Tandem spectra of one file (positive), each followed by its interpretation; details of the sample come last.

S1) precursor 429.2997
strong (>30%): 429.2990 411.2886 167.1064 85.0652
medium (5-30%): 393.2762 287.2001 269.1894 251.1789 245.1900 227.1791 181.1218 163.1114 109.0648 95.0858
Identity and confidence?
The ion is C27H41O4+. tR 452 s.
Peaks:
85.0652: C5H9O+
95.0858: C7H11+
109.0648: C7H9O+
163.1114: C11H15O+
167.1064: C10H15O2+
181.1218: C11H17O2+
227.1791: C17H23+
245.1900: C17H25O+ (C10H16O3 lost)
251.1789: C19H23+ (C8H18O4 lost)
269.1894: C19H25O+ (C8H16O3 lost)
287.2001: C19H27O2+ (C8H14O2 lost)
411.2886: C27H39O3+ (H2O lost)
429.2990: C27H41O4+ (precursor)

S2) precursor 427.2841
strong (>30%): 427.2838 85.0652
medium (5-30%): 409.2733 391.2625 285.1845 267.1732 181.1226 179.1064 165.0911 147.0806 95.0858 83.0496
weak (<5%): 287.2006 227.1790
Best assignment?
The ion is C27H39O4+. tR 452 s.
Peaks:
83.0496: C5H7O+
85.0652: C5H9O+
95.0858: C7H11+
147.0806: C10H11O+
165.0911: C10H13O2+
179.1064: C11H15O2+
181.1226: C11H17O2+
227.1790: C17H23+
267.1732: C19H23O+ (C8H16O3 lost)
285.1845: C19H25O2+ (C8H14O2 lost)
287.2006: C19H27O2+ (C8H12O2 lost)
391.2625: C27H35O2+ (2 H2O lost)
409.2733: C27H37O3+ (H2O lost)
427.2838: C27H39O4+ (precursor)

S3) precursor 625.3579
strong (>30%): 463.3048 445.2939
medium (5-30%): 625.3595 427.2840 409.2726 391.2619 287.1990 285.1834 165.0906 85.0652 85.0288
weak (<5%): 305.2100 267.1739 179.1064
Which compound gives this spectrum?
The ion is C33H53O11+. Likely class: Steroids and steroid derivatives. tR 453 s.
Peaks:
85.0288: C4H5O2+
85.0652: C5H9O+
165.0906: C10H13O2+
179.1064: C11H15O2+
267.1739: C19H23O+
305.2100: C19H29O3+
427.2840: C27H39O4+ (C6H14O7 lost)
445.2939: C27H41O5+ (C6H12O6 lost)
463.3048: C27H43O6+ (C6H10O5 lost)
625.3595: C33H53O11+ (precursor)

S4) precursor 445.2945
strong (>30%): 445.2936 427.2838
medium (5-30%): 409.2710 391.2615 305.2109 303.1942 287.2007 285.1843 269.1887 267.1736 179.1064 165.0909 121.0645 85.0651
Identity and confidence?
The ion is C27H41O5+. tR 454 s.
Peaks:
85.0651: C5H9O+
121.0645: C8H9O+
165.0909: C10H13O2+
179.1064: C11H15O2+
267.1736: C19H23O+ (C8H18O4 lost)
285.1843: C19H25O2+ (C8H16O3 lost)
287.2007: C19H27O2+ (C8H14O3 lost)
305.2109: C19H29O3+ (C8H12O2 lost)
427.2838: C27H39O4+ (H2O lost)
445.2936: C27H41O5+ (precursor)

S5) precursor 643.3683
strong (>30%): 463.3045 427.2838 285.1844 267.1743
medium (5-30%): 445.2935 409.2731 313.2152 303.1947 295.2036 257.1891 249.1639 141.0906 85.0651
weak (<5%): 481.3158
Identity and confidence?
Ion C33H55O12+, likely [M+H]+ of C33H54O12; structure open. Likely class: Steroids and steroid derivatives. tR 461 s.
Peaks:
85.0651: C5H9O+
141.0906: C8H13O2+
249.1639: C19H21+
257.1891: C18H25O+
267.1743: C19H23O+
285.1844: C19H25O2+
303.1947: C19H27O3+
313.2152: C21H29O2+
445.2935: C27H41O5+ (C6H14O7 lost)
463.3045: C27H43O6+ (C6H12O6 lost)
481.3158: C27H45O7+ (C6H10O5 lost)

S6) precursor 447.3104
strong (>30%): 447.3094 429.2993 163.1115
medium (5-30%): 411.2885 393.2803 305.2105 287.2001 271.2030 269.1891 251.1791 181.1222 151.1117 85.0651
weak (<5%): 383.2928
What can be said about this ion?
The ion is C27H43O5+. Likely class: Steroids and steroid derivatives. tR 464 s.
Peaks:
85.0651: C5H9O+
151.1117: C10H15O+
163.1115: C11H15O+
181.1222: C11H17O2+
269.1891: C19H25O+ (C8H18O4 lost)
287.2001: C19H27O2+ (C8H16O3 lost)
305.2105: C19H29O3+ (C8H14O2 lost)
411.2885: C27H39O3+ (2 H2O lost)
429.2993: C27H41O4+ (H2O lost)
447.3094: C27H43O5+ (precursor)

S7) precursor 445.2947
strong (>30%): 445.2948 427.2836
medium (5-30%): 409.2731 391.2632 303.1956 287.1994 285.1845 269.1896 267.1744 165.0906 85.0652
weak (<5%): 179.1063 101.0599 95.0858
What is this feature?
The ion is C27H41O5+. tR 465 s.
Peaks:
85.0652: C5H9O+
95.0858: C7H11+
101.0599: C5H9O2+
165.0906: C10H13O2+
179.1063: C11H15O2+
267.1744: C19H23O+ (C8H18O4 lost)
269.1896: C19H25O+ (C8H16O4 lost)
285.1845: C19H25O2+ (C8H16O3 lost)
287.1994: C19H27O2+ (C8H14O3 lost)
303.1956: C19H27O3+ (C8H14O2 lost)
391.2632: C27H35O2+ (3 H2O lost)
409.2731: C27H37O3+ (2 H2O lost)
427.2836: C27H39O4+ (H2O lost)
445.2948: C27H41O5+ (precursor)

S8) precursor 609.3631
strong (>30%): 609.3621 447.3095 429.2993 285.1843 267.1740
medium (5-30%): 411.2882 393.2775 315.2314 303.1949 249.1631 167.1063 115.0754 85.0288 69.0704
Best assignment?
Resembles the [M+H]+ spectrum of (1beta,3beta,9xi,11alpha,14xi)-1,3,11-Trihydroxyfurosta-5,20(22),25-trien-27-yl beta-D-glucopyranoside (C=C(CCC1=C(C)C2C(CC3C4CC=C5CC(O)CC(O)C5(C)C4C(O)CC32C)O1)COC1OC(CO)C(O)C(O)C1O, m/z 607.3477); the precursor differs by +H2. Likely C33H52O10, observed as [M+H]+. The formula is firmer than the structure. tR 471 s.
Peaks:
69.0704: C5H9+
85.0288: C4H5O2+
115.0754: C6H11O2+
167.1063: C10H15O2+
249.1631: C19H21+
267.1740: C19H23O+
285.1843: C19H25O2+
303.1949: C19H27O3+
411.2882: C27H39O3+ (C6H14O7 lost)
429.2993: C27H41O4+ (C6H12O6 lost)
447.3095: C27H43O5+ (C6H10O5 lost)
609.3621: C33H53O10+ (precursor)

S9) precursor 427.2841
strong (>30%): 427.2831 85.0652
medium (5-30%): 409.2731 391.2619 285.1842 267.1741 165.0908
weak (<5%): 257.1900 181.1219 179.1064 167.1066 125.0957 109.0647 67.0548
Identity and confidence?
The ion is C27H39O4+. tR 475 s.
Peaks:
67.0548: C5H7+
85.0652: C5H9O+
109.0647: C7H9O+
125.0957: C8H13O+
165.0908: C10H13O2+
167.1066: C10H15O2+
179.1064: C11H15O2+
181.1219: C11H17O2+
257.1900: C18H25O+ (C9H14O3 lost)
267.1741: C19H23O+ (C8H16O3 lost)
285.1842: C19H25O2+ (C8H14O2 lost)
391.2619: C27H35O2+ (2 H2O lost)
409.2731: C27H37O3+ (H2O lost)
427.2831: C27H39O4+ (precursor)

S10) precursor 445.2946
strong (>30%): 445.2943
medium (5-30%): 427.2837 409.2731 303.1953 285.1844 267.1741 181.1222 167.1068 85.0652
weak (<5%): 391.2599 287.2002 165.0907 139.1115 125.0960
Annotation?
The ion is C27H41O5+. tR 476 s.
Peaks:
85.0652: C5H9O+
125.0960: C8H13O+
139.1115: C9H15O+
165.0907: C10H13O2+
167.1068: C10H15O2+
181.1222: C11H17O2+
267.1741: C19H23O+ (C8H18O4 lost)
285.1844: C19H25O2+ (C8H16O3 lost)
287.2002: C19H27O2+ (C8H14O3 lost)
303.1953: C19H27O3+ (C8H14O2 lost)
409.2731: C27H37O3+ (2 H2O lost)
427.2837: C27H39O4+ (H2O lost)
445.2943: C27H41O5+ (precursor)

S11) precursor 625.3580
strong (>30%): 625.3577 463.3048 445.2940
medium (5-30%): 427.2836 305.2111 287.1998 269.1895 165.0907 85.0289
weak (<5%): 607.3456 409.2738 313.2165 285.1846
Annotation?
The ion is C33H53O11+. tR 485 s.
Peaks:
85.0289: C4H5O2+
165.0907: C10H13O2+
269.1895: C19H25O+
287.1998: C19H27O2+
305.2111: C19H29O3+
427.2836: C27H39O4+ (C6H14O7 lost)
445.2940: C27H41O5+ (C6H12O6 lost)
463.3048: C27H43O6+ (C6H10O5 lost)
625.3577: C33H53O11+ (precursor)

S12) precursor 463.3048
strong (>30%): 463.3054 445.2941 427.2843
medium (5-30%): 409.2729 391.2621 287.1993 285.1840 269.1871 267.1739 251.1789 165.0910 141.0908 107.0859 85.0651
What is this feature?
The ion is C27H43O6+. tR 488 s.
Peaks:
85.0651: C5H9O+
107.0859: C8H11+
141.0908: C8H13O2+
165.0910: C10H13O2+
251.1789: C19H23+
285.1840: C19H25O2+ (C8H18O4 lost)
391.2621: C27H35O2+ (H8O4 lost)
409.2729: C27H37O3+ (3 H2O lost)
427.2843: C27H39O4+ (2 H2O lost)
445.2941: C27H41O5+ (H2O lost)
463.3054: C27H43O6+ (precursor)

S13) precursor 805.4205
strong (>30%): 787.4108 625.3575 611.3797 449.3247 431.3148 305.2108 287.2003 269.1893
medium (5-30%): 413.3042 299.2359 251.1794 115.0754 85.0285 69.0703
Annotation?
Ion C39H65O17+, likely [M+H]+ of C39H64O17; structure open. Likely class: Steroids and steroid derivatives. tR 490 s.
Peaks:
69.0703: C5H9+
85.0285: C4H5O2+
115.0754: C6H11O2+
251.1794: C19H23+
269.1893: C19H25O+
287.2003: C19H27O2+
299.2359: C21H31O+
305.2108: C19H29O3+
413.3042: C27H41O3+
431.3148: C27H43O4+
449.3247: C27H45O5+
611.3797: C33H55O10+ (C6H10O7 lost)
625.3575: C33H53O11+ (C6H12O6 lost)
787.4108: C39H63O16+ (H2O lost)

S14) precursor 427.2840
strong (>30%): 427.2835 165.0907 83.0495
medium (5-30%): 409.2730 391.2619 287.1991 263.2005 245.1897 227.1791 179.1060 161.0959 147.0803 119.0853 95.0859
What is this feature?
The ion is C27H39O4+. Co-elutes with S12, which gives this ion as a fragment: possibly formed in the source. tR 491 s.
Peaks:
83.0495: C5H7O+
95.0859: C7H11+
119.0853: C9H11+
147.0803: C10H11O+
161.0959: C11H13O+
165.0907: C10H13O2+
179.1060: C11H15O2+
227.1791: C17H23+
245.1897: C17H25O+ (C10H14O3 lost)
263.2005: C17H27O2+ (C10H12O2 lost)
391.2619: C27H35O2+ (2 H2O lost)
409.2730: C27H37O3+ (H2O lost)
427.2835: C27H39O4+ (precursor)

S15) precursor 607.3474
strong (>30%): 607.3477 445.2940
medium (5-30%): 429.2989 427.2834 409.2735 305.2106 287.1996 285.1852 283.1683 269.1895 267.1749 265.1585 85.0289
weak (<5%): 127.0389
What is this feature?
The ion is C33H51O10+. tR 496 s.
Peaks:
85.0289: C4H5O2+
127.0389: C6H7O3+
265.1585: C19H21O+
267.1749: C19H23O+
269.1895: C19H25O+
283.1683: C19H23O2+
285.1852: C19H25O2+
287.1996: C19H27O2+
305.2106: C19H29O3+
409.2735: C27H37O3+ (C6H14O7 lost)
427.2834: C27H39O4+ (C6H12O6 lost)
429.2989: C27H41O4+ (C6H10O6 lost)
445.2940: C27H41O5+ (C6H10O5 lost)
607.3477: C33H51O10+ (precursor)

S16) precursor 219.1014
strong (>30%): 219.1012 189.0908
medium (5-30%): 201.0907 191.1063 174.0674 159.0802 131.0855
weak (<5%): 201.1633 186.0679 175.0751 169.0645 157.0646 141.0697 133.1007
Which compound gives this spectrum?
The ion is C13H15O3+. tR 497 s.
Peaks:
131.0855: C10H11+ (C3H4O3 lost)
141.0697: C11H9+ (C2H6O3 lost)
157.0646: C11H9O+ (C2H6O2 lost)
159.0802: C11H11O+ (C2H4O2 lost)
169.0645: C12H9O+ (CH6O2 lost)
174.0674: C11H10O2+•
175.0751: C11H11O2+ (C2H4O lost)
189.0908: C12H13O2+ (CH2O lost)
191.1063: C12H15O2+ (CO lost)
201.0907: C13H13O2+ (H2O lost)
219.1012: C13H15O3+ (precursor)

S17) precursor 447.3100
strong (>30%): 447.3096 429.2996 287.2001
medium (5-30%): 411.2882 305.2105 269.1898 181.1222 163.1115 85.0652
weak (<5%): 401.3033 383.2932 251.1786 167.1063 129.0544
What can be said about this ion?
The ion is C27H43O5+. Likely class: Steroids and steroid derivatives. tR 499 s.
Peaks:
85.0652: C5H9O+
129.0544: C6H9O3+
163.1115: C11H15O+
167.1063: C10H15O2+
181.1222: C11H17O2+
269.1898: C19H25O+ (C8H18O4 lost)
287.2001: C19H27O2+ (C8H16O3 lost)
305.2105: C19H29O3+ (C8H14O2 lost)
383.2932: C26H39O2+ (CH2O2 + H2O lost)
411.2882: C27H39O3+ (2 H2O lost)
429.2996: C27H41O4+ (H2O lost)
447.3096: C27H43O5+ (precursor)

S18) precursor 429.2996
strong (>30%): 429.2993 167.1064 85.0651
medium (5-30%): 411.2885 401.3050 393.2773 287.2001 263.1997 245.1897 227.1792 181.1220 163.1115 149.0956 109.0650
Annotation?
The ion is C27H41O4+. tR 500 s.
Peaks:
85.0651: C5H9O+
109.0650: C7H9O+
149.0956: C10H13O+
163.1115: C11H15O+
167.1064: C10H15O2+
181.1220: C11H17O2+
227.1792: C17H23+
245.1897: C17H25O+ (C10H16O3 lost)
263.1997: C17H27O2+ (C10H14O2 lost)
287.2001: C19H27O2+ (C8H14O2 lost)
393.2773: C27H37O2+ (2 H2O lost)
401.3050: C26H41O3+ (CO lost)
411.2885: C27H39O3+ (H2O lost)
429.2993: C27H41O4+ (precursor)

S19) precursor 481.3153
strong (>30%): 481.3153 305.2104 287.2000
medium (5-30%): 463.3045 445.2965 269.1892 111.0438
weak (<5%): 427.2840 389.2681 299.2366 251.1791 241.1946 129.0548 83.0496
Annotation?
The ion is C27H45O7+. tR 502 s.
Peaks:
83.0496: C5H7O+
111.0438: C6H7O2+
129.0548: C6H9O3+
241.1946: C18H25+
251.1791: C19H23+
287.2000: C19H27O2+ (C8H18O5 lost)
299.2366: C21H31O+ (C6H14O6 lost)
305.2104: C19H29O3+ (C8H16O4 lost)
389.2681: C24H37O4+ (C3H8O3 lost)
427.2840: C27H39O4+ (3 H2O lost)
463.3045: C27H43O6+ (H2O lost)
481.3153: C27H45O7+ (precursor)

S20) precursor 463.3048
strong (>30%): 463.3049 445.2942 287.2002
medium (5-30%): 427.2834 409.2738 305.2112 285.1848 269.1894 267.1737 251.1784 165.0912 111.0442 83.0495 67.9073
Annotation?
The ion is C27H43O6+. Co-elutes with S19, which gives this ion as a fragment: possibly formed in the source. tR 503 s.
Peaks:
83.0495: C5H7O+
111.0442: C6H7O2+
165.0912: C10H13O2+
251.1784: C19H23+
269.1894: C19H25O+ (C8H18O5 lost)
285.1848: C19H25O2+ (C8H18O4 lost)
287.2002: C19H27O2+ (C8H16O4 lost)
305.2112: C19H29O3+ (C8H14O3 lost)
409.2738: C27H37O3+ (3 H2O lost)
427.2834: C27H39O4+ (2 H2O lost)
445.2942: C27H41O5+ (H2O lost)
463.3049: C27H43O6+ (precursor)

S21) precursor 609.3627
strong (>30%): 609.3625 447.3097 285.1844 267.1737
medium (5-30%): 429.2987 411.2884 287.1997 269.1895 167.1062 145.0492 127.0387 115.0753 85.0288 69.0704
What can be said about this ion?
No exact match. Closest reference: (1beta,3beta,9xi,11alpha,14xi)-1,3,11-Trihydroxyfurosta-5,20(22),25-trien-27-yl beta-D-glucopyranoside, C=C(CCC1=C(C)C2C(CC3C4CC=C5CC(O)CC(O)C5(C)C4C(O)CC32C)O1)COC1OC(CO)C(O)C(O)C1O ([M+H]+ 607.3477), shifted by +2.0157 (+H2). That gives C33H52O10 ([M+H]+). The scaffold is a hypothesis. tR 507 s.
Peaks:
69.0704: C5H9+
85.0288: C4H5O2+
115.0753: C6H11O2+
127.0387: C6H7O3+
145.0492: C6H9O4+
167.1062: C10H15O2+
267.1737: C19H23O+
269.1895: C19H25O+
285.1844: C19H25O2+
287.1997: C19H27O2+
411.2884: C27H39O3+ (C6H14O7 lost)
429.2987: C27H41O4+ (C6H12O6 lost)
447.3097: C27H43O5+ (C6H10O5 lost)
609.3625: C33H53O10+ (precursor)

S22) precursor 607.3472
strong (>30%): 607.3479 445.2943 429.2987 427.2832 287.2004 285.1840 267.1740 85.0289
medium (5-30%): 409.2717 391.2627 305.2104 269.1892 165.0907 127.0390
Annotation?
The ion is C33H51O10+. tR 508 s.
Peaks:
85.0289: C4H5O2+
127.0390: C6H7O3+
165.0907: C10H13O2+
267.1740: C19H23O+
269.1892: C19H25O+
285.1840: C19H25O2+
287.2004: C19H27O2+
305.2104: C19H29O3+
427.2832: C27H39O4+ (C6H12O6 lost)
429.2987: C27H41O4+ (C6H10O6 lost)
445.2943: C27H41O5+ (C6H10O5 lost)
607.3479: C33H51O10+ (precursor)

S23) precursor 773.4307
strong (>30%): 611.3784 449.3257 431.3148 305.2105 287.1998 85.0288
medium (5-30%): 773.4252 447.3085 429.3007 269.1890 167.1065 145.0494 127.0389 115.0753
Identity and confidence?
Ion C39H65O15+, likely [M+H]+ of C39H64O15; structure open. tR 509 s.
Structure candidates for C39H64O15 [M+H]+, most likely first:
CC(CCC1(O)OC2CC3C4CC(=O)C5CC(OC6OC(CO)C(O)C(O)C6O)CCC5(C)C4CCC3(C)C2C1C)COC1OC(CO)C(O)C(O)C1O (18%)
none of these (82%)
Peaks:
85.0288: C4H5O2+
115.0753: C6H11O2+
127.0389: C6H7O3+
145.0494: C6H9O4+
167.1065: C10H15O2+
269.1890: C19H25O+
287.1998: C19H27O2+
305.2105: C19H29O3+
429.3007: C27H41O4+
431.3148: C27H43O4+
449.3257: C27H45O5+
611.3784: C33H55O10+ (C6H10O5 lost)
773.4252: C39H65O15+ (precursor)

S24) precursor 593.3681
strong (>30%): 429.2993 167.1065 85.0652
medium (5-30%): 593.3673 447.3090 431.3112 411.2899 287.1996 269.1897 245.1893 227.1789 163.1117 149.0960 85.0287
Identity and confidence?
The ion is C33H53O9+. tR 509 s.
Peaks:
85.0287: C4H5O2+
85.0652: C5H9O+
149.0960: C10H13O+
163.1117: C11H15O+
167.1065: C10H15O2+
227.1789: C17H23+
245.1893: C17H25O+
269.1897: C19H25O+
287.1996: C19H27O2+
411.2899: C27H39O3+ (C6H14O6 lost)
429.2993: C27H41O4+ (C6H12O5 lost)
447.3090: C27H43O5+ (C6H10O4 lost)
593.3673: C33H53O9+ (precursor)

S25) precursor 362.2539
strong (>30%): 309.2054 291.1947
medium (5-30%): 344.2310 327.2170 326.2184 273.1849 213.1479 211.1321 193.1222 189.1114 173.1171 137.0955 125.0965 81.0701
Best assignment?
Ion C18H36NO6+, likely [M+NH4]+ of C18H32O6; structure open. tR 516 s.
Peaks:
81.0701: C6H9+
125.0965: C8H13O+
137.0955: C9H13O+
173.1171: C9H17O3+ (C9H19NO3 lost)
189.1114: C9H17O4+ (C9H19NO2 lost)
193.1222: C12H17O2+ (C6H19NO4 lost)
213.1479: C12H21O3+ (C6H15NO3 lost)
273.1849: C18H25O2+ (H11NO4 lost)
291.1947: C18H27O3+ (H9NO3 lost)
309.2054: C18H29O4+ (2 H2O + NH3 lost)
327.2170: C18H31O5+ (H2O + NH3 lost)

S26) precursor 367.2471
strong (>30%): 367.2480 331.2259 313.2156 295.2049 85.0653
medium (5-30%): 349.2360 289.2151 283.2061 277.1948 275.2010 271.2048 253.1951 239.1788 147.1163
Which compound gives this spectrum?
The ion is C21H35O5+. tR 516 s.
Peaks:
85.0653: C5H9O+
147.1163: C11H15+
239.1788: C18H23+ (C3H12O5 lost)
253.1951: C19H25+ (C2H10O5 lost)
271.2048: C19H27O+ (C2H8O4 lost)
275.2010: C18H27O2+ (C3H8O3 lost)
277.1948: C21H25+ (H10O5 lost)
283.2061: C20H27O+ (CH8O4 lost)
289.2151: C19H29O2+ (C2H6O3 lost)
295.2049: C21H27O+ (H8O4 lost)
313.2156: C21H29O2+ (3 H2O lost)
331.2259: C21H31O3+ (2 H2O lost)
349.2360: C21H33O4+ (H2O lost)
367.2480: C21H35O5+ (precursor)

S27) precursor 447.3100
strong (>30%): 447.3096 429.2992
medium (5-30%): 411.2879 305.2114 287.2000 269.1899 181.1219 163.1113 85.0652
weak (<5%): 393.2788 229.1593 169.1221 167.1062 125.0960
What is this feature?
The ion is C27H43O5+. tR 517 s.
Peaks:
85.0652: C5H9O+
125.0960: C8H13O+
163.1113: C11H15O+
167.1062: C10H15O2+
169.1221: C10H17O2+
181.1219: C11H17O2+
229.1593: C16H21O+
269.1899: C19H25O+ (C8H18O4 lost)
287.2000: C19H27O2+ (C8H16O3 lost)
305.2114: C19H29O3+ (C8H14O2 lost)
393.2788: C27H37O2+ (3 H2O lost)
411.2879: C27H39O3+ (2 H2O lost)
429.2992: C27H41O4+ (H2O lost)
447.3096: C27H43O5+ (precursor)

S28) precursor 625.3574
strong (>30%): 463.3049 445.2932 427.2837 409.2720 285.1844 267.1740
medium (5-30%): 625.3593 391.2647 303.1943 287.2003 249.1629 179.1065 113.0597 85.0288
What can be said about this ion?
Ion C33H53O11+, likely [M+H]+ of C33H52O11; structure open. Likely class: Steroids and steroid derivatives. tR 520 s.
Peaks:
85.0288: C4H5O2+
113.0597: C6H9O2+
179.1065: C11H15O2+
249.1629: C19H21+
267.1740: C19H23O+
285.1844: C19H25O2+
287.2003: C19H27O2+
303.1943: C19H27O3+
427.2837: C27H39O4+ (C6H14O7 lost)
445.2932: C27H41O5+ (C6H12O6 lost)
463.3049: C27H43O6+ (C6H10O5 lost)
625.3593: C33H53O11+ (precursor)

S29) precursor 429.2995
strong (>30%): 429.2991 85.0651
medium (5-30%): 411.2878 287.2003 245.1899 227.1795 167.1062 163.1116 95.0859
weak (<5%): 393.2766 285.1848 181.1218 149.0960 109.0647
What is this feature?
The ion is C27H41O4+. tR 524 s.
Peaks:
85.0651: C5H9O+
95.0859: C7H11+
109.0647: C7H9O+
149.0960: C10H13O+
163.1116: C11H15O+
167.1062: C10H15O2+
181.1218: C11H17O2+
227.1795: C17H23+
245.1899: C17H25O+ (C10H16O3 lost)
285.1848: C19H25O2+ (C8H16O2 lost)
287.2003: C19H27O2+ (C8H14O2 lost)
411.2878: C27H39O3+ (H2O lost)
429.2991: C27H41O4+ (precursor)

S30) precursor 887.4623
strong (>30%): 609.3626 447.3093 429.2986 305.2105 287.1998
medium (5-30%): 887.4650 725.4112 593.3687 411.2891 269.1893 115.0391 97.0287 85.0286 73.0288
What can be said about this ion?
The ion is C44H71O18+. tR 527 s.
Peaks:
73.0288: C3H5O2+
85.0286: C4H5O2+
97.0287: C5H5O2+
115.0391: C5H7O3+
269.1893: C19H25O+
287.1998: C19H27O2+
305.2105: C19H29O3+
411.2891: C27H39O3+
429.2986: C27H41O4+
447.3093: C27H43O5+
593.3687: C33H53O9+
609.3626: C33H53O10+
725.4112: C38H61O13+ (C6H10O5 lost)
887.4650: C44H71O18+ (precursor)

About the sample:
Sample origin: Solanum
Acquired on: Q Exactive Plus
Preparation in this study: Herbarium plant material extracted; LC-MS/MS on Q Exactive Plus in positive mode.
Material: herbarium plant specimen
Method: positive mode, Q Exactive Plus
Title: RFA Herbarium Solanum samples 2018
